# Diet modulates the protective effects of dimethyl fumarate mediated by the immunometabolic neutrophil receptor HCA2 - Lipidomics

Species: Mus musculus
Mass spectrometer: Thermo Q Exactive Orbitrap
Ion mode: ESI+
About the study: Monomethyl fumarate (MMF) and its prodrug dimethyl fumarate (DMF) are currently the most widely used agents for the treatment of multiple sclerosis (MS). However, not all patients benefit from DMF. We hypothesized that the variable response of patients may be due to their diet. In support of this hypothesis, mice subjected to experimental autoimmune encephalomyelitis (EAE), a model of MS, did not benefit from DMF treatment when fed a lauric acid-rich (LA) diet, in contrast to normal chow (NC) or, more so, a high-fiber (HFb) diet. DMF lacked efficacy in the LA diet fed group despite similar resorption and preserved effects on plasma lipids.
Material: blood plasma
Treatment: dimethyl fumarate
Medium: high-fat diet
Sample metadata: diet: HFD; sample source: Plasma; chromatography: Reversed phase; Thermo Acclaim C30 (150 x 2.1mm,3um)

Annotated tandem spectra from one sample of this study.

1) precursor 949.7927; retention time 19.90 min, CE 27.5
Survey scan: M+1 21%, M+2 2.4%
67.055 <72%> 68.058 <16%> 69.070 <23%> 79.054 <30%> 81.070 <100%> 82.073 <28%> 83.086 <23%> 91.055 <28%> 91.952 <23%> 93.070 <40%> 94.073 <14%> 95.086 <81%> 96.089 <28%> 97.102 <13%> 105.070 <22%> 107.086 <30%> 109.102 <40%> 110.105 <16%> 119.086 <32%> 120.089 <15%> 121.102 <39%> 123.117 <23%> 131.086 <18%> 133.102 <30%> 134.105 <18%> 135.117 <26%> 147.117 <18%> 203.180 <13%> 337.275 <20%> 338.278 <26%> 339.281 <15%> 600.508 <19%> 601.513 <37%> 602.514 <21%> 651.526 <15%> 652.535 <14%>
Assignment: Composition C60H105N2O6+; not identified further. Another ion of the same compound would help confirm this.
Peak formulas, by exact mass: 67.055 = C5H7+; 69.070 = C5H9+; 79.054 = C6H7+; 81.070 = C6H9+; 83.086 = C6H11+; 91.055 = C7H7+; 93.070 = C7H9+; 95.086 = C7H11+; 97.102 = C7H13+; 105.070 = C8H9+; 107.086 = C8H11+; 109.102 = C8H13+; 119.086 = C9H11+; 121.102 = C9H13+; 123.117 = C9H15+; 131.086 = C10H11+; 133.102 = C10H13+; 135.117 = C10H15+; 147.117 = C11H15+; 203.180 = C15H23+; 337.275 = C21H37O3+; 339.281 = C23H35N2+; 602.514 = C38H68NO4+; 652.535 = C42H70NO4+

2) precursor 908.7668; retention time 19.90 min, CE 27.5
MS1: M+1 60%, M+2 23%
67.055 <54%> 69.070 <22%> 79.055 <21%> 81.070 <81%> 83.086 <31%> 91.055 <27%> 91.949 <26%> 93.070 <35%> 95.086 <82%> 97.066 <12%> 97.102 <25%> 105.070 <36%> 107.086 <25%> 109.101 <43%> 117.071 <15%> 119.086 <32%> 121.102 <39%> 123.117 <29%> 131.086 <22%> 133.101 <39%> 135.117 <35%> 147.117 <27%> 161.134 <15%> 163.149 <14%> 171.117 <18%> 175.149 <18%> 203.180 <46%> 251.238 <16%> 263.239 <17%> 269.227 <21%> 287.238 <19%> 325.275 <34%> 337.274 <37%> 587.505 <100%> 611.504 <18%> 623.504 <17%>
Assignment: Lipid: TG 55:7 (C58H98O6, [M+NH4]+).
Peak formulas, by exact mass: 67.055 = C5H7+; 69.070 = C5H9+; 79.055 = C6H7+; 81.070 = C6H9+; 83.086 = C6H11+; 91.055 = C7H7+; 93.070 = C7H9+; 95.086 = C7H11+; 97.066 = C6H9O+; 97.102 = C7H13+; 105.070 = C8H9+; 107.086 = C8H11+; 109.101 = C8H13+; 117.071 = C9H9+; 119.086 = C9H11+; 121.102 = C9H13+; 123.117 = C9H15+; 131.086 = C10H11+; 133.101 = C10H13+; 135.117 = C10H15+; 147.117 = C11H15+; 161.134 = C12H17+; 163.149 = C12H19+; 171.117 = C13H15+; 175.149 = C13H19+; 203.180 = C15H23+; 251.238 = C17H31O+; 263.239 = C18H31O+; 269.227 = C20H29+; 287.238 = C20H31O+; 325.275 = C20H37O3+; 337.274 = C21H37O3+; 587.505 = C38H67O4+; 611.504 = C40H67O4+; 623.504 = C41H67O4+

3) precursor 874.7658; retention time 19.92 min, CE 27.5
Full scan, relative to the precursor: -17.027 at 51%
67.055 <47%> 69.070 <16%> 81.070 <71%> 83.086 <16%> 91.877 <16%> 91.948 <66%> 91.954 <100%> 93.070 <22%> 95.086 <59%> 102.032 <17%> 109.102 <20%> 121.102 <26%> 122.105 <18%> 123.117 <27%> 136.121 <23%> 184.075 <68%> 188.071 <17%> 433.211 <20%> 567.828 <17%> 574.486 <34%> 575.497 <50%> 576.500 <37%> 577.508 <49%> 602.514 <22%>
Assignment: Lipid: PC O-43:0 (C51H104NO7P, [M+H]+).
Peak formulas, by exact mass: 67.055 = C5H7+; 69.070 = C5H9+; 81.070 = C6H9+; 83.086 = C6H11+; 93.070 = C7H9+; 95.086 = C7H11+; 109.102 = C8H13+; 121.102 = C9H13+; 123.117 = C9H15+; 184.075 = C5H15NO4P+; 188.071 = C11H10NO2+
